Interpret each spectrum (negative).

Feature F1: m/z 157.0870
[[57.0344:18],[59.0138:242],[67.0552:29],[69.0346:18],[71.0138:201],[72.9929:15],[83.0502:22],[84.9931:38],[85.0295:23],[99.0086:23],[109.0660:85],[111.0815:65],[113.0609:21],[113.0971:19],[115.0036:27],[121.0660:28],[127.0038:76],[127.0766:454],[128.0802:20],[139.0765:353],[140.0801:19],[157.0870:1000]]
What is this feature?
Ion formula C8H13O3-; adduct and structure open. CE 27.5.

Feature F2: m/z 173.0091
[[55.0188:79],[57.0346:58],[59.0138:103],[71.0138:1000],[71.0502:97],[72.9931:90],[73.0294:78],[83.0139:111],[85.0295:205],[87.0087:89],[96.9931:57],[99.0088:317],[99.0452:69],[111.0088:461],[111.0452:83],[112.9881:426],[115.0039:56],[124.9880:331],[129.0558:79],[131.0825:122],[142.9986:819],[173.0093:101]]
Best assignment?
[M-H]- of C6H6O6. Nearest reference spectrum Dehydroascorbic acid, C(O)(CO)C1OC(=O)C(=O)C1=O; the fit is partial, so an isomer is as likely. Belongs to Lactones. CE 27.5.

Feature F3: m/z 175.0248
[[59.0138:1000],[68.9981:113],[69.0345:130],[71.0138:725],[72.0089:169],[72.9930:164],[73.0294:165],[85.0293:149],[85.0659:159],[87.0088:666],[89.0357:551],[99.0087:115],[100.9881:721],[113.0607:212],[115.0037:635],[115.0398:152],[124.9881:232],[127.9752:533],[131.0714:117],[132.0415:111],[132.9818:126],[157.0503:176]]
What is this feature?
Fragment formulas: 100.9881 C3HO4-, 71.0138 C3H3O2-, 59.0138 C2H3O2-. Ion formula C6H7O6-; adduct and structure open. CE 27.5.

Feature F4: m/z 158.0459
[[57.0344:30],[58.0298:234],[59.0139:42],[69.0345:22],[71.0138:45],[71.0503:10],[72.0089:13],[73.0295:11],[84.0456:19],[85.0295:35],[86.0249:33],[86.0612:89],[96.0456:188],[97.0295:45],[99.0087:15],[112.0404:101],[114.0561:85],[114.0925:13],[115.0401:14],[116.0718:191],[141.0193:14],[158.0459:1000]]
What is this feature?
Main product ions: 114.0561 C5H8NO2-, 112.0404 C5H6NO2-, 96.0456 C5H6NO-, 86.0612 C4H8NO-, 71.0138 C3H3O2-, 58.0298 C2H4NO-. Ion formula C6H8NO4-; adduct and structure open. CE 27.5.

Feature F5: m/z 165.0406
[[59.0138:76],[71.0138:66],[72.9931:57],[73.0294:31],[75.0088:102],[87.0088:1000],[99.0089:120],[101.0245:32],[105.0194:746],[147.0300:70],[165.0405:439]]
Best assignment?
Ion formula C5H9O6-; adduct and structure open. Likely class: Organooxygen compounds. CE 27.5.

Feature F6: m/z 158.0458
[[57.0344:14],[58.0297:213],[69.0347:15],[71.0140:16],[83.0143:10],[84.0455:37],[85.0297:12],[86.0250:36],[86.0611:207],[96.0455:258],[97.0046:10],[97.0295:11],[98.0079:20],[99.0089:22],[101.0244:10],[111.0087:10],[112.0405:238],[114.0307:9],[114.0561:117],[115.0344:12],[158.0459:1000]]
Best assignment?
Formula only (level 4): ion C6H8NO4-; adduct uncertain. CE 27.5.

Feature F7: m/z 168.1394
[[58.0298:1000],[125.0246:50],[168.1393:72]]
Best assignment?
Ion C10H18NO-, likely [M-H]- of C10H19NO; structure open. CE 27.5.

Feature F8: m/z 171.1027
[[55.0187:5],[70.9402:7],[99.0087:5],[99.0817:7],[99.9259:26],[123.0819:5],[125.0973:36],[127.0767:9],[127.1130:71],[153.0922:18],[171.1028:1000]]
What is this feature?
Ion formula C9H15O3-; adduct and structure open. CE 27.5.

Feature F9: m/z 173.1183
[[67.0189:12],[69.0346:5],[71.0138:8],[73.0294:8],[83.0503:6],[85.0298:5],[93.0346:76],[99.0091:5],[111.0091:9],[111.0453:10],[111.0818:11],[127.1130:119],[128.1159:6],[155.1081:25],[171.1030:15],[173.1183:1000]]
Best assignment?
Ion formula C9H17O3-; adduct and structure open. CE 27.5.

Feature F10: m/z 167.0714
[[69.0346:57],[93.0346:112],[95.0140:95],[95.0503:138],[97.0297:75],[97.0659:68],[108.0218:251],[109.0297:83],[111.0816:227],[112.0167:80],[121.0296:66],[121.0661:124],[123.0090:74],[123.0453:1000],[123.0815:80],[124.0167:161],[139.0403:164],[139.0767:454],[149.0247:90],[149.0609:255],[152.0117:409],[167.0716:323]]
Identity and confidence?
Peaks explained: 149.0609 C9H9O2-, 139.0767 C8H11O2-, 123.0453 C7H7O2-. Ion formula C9H11O3-; adduct and structure open. CE 27.5.

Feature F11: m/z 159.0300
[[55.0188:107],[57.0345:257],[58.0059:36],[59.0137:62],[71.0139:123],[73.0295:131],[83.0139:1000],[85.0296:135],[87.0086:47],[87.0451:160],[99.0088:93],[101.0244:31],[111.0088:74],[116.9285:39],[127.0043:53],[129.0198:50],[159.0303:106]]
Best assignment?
Fragments: 87.0451 C4H7O2-, 85.0296 C4H5O2-, 83.0139 C4H3O2-, 57.0345 C3H5O-. Ion C6H7O5-, likely [M-H]- of C6H8O5; structure open. CE 27.5.

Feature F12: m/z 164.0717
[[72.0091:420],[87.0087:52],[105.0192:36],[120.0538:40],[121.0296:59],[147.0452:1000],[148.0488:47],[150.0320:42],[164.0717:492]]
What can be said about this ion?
Fragments: 147.0452 C9H7O2-, 121.0296 C7H5O2-, 72.0091 C2H2NO2-. Level 2: Phenylalanine | C9H11NO2 | [M-H]- | NC(Cc1ccccc1)C(=O)O A positional isomer or stereoisomer could give the same spectrum. Class: Organic acids and derivatives / Carboxylic acids and derivatives. CE 27.5.

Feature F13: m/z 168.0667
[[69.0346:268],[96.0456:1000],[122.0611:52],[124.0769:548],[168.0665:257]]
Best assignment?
Ion formula C8H10NO3-; adduct and structure open. CE 27.5.

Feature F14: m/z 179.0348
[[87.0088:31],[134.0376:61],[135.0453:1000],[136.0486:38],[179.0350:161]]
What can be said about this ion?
Ion formula C9H7O4-; adduct and structure open. Likely class: Cinnamic acids and derivatives. CE 27.5.

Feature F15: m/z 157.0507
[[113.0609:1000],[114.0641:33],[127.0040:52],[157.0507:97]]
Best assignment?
Main product ions: 127.0040 C5H3O4-, 113.0609 C6H9O2-. Ion C7H9O4-, likely [M-H]- of C7H10O4; structure open. CE 27.5.
Ranked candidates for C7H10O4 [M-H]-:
  2-ethylpent-2-enedioic acid, CCC(=CCC(=O)O)C(=O)O: 8%
  hept-2-enedioic acid, O=C(O)C=CCCCC(=O)O: 6%
  none of these: 86%

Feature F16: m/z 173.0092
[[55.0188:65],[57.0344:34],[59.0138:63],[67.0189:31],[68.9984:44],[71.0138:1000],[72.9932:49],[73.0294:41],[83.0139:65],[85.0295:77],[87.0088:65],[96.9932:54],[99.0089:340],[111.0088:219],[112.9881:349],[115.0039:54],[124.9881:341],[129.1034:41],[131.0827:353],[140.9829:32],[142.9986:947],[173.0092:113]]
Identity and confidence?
Main product ions: 142.9986 C5H3O5-, 112.9881 C4HO4-, 99.0089 C4H3O3-, 71.0138 C3H3O2-. [M-H]-, C6H6O6, O=C1OC(C(O)CO)C(=O)C1=O, Dehydroascorbic acid [level 2]. (Organoheterocyclic compounds / Lactones). CE 27.5.

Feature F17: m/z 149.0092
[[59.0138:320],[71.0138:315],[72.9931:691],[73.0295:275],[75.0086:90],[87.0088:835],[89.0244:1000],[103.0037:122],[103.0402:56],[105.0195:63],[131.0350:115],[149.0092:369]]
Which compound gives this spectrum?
Main product ions: 87.0088 C3H3O3-, 72.9931 C2HO3-, 59.0138 C2H3O2-. Ion formula C4H5O6-; adduct and structure open. Likely class: Organooxygen compounds. CE 27.5.

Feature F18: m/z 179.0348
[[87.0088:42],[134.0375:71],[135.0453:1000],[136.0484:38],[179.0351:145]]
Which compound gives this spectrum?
Ion formula C9H7O4-; adduct and structure open. Likely class: Cinnamic acids and derivatives. CE 27.5.

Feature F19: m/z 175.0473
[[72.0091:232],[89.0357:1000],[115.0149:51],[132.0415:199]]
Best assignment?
Peaks explained: 132.0415 C3H6N3O3-, 115.0149 C3H3N2O3-, 89.0357 C2H5N2O2-, 72.0091 C2H2NO2-. Best structure, with high confidence: Allantoic acid, NC(=O)NC(NC(N)=O)C(=O)O (C4H8N4O4, [M-H]-). Likely class: Carboxylic acids and derivatives. CE 27.5.
Ranked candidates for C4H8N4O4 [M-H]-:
  Allantoic acid, NC(=O)NC(NC(N)=O)C(=O)O: 91%
  none of these: 9%

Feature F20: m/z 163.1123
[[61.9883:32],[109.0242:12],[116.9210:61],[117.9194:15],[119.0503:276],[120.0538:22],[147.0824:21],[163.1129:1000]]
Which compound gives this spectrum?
Ion formula C11H15O-; adduct and structure open. CE 27.5.

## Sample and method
Organism listed for the study: Pterocarpus macrocarpus
MS platform: Q Exactive
Data set: Reference metabolome of Pterocarpus macrocarpus, several tissues, redundant spectra removed
